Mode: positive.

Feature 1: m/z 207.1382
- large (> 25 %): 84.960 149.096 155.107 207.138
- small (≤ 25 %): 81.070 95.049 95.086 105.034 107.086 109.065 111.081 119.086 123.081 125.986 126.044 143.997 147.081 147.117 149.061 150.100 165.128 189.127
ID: C13H19O2+; most likely C13H18O2 as [M+H]+. No structure assigned. RT = 87 s.
Annotated peaks: 81.070 C6H9+ | 95.049 C6H7O+ | 95.086 C7H11+ | 105.034 C7H5O+ | 107.086 C8H11+ | 109.065 C7H9O+ (C6H10O lost) | 111.081 C7H11O+ (C6H8O lost) | 119.086 C9H11+ (C4H8O2 lost) | 147.081 C10H11O+ (C3H8O lost) | 147.117 C11H15+ (C2H4O2 lost) | 149.096 C10H13O+ (C3H6O lost) | 155.107 C9H15O2+ (C4H4 lost) | 165.128 C11H17O+ (C2H2O lost) | 189.127 C13H17O+ (H2O lost) | 207.138 precursor

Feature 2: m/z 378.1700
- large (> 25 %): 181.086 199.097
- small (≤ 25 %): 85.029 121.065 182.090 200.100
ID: Not annotated. RT = 88 s

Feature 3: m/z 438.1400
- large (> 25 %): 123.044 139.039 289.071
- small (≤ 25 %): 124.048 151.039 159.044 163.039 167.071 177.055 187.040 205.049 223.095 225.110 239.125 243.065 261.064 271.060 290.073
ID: C20H24NO10+; most likely C20H20O10 as [M+NH4]+. No structure assigned. RT = 89 s.
Annotated peaks: 123.044 C7H7O2+ | 139.039 C7H7O3+ | 151.039 C8H7O3+ | 159.044 C10H7O2+ | 163.039 C9H7O3+ | 167.071 C9H11O3+ | 177.055 C10H9O3+ | 187.040 C11H7O3+ | 205.049 C11H9O4+ | 243.065 C14H11O4+ | 271.060 C15H11O5+ | 289.071 C15H13O6+

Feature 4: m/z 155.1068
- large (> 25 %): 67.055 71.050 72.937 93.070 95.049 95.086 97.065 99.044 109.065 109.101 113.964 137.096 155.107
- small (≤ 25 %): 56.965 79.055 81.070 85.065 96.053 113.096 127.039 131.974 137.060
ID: The ion is C9H15O2+. RT = 89 s.
Annotated peaks: 67.055 C5H7+ (C4H8O2 lost) | 71.050 C4H7O+ (C5H8O lost) | 79.055 C6H7+ (C3H8O2 lost) | 81.070 C6H9+ (C3H6O2 lost) | 85.065 C5H9O+ (C4H6O lost) | 93.070 C7H9+ (C2H6O2 lost) | 95.049 C6H7O+ (C3H8O lost) | 95.086 C7H11+ (C2H4O2 lost) | 97.065 C6H9O+ (C3H6O lost) | 99.044 C5H7O2+ (C4H8 lost) | 109.065 C7H9O+ (C2H6O lost) | 109.101 C8H13+ (CH2O2 lost) | 113.096 C7H13O+ (C2H2O lost) | 137.096 C9H13O+ (H2O lost) | 155.107 precursor

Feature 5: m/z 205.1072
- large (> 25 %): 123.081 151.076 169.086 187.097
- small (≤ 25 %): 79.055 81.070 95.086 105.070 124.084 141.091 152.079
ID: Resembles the [M+H]+ spectrum of Hydroxysebacic acid (O=C(O)CCCCCCC(O)CC(=O)O, m/z 219.1227); the precursor differs by -CH2. That gives C9H16O5 ([M+H]+). Likely change: one CH2 fewer (demethylated form or lower homolog). The link is tentative. RT = 90 s.
Annotated peaks: 79.055 C6H7+ | 81.070 C6H9+ | 95.086 C7H11+ | 105.070 C8H9+ | 141.091 C8H13O2+ (CH2O2 + H2O lost) | 151.076 C9H11O2+ (3 H2O lost) | 169.086 C9H13O3+ (2 H2O lost) | 187.097 C9H15O4+ (H2O lost)

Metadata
Sample origin: Homo sapiens
Acquired on: Q Exactive
Time: day 2
Extract: ethanol-water (9:1)
Method: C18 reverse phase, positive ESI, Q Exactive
Material: arm skin swab
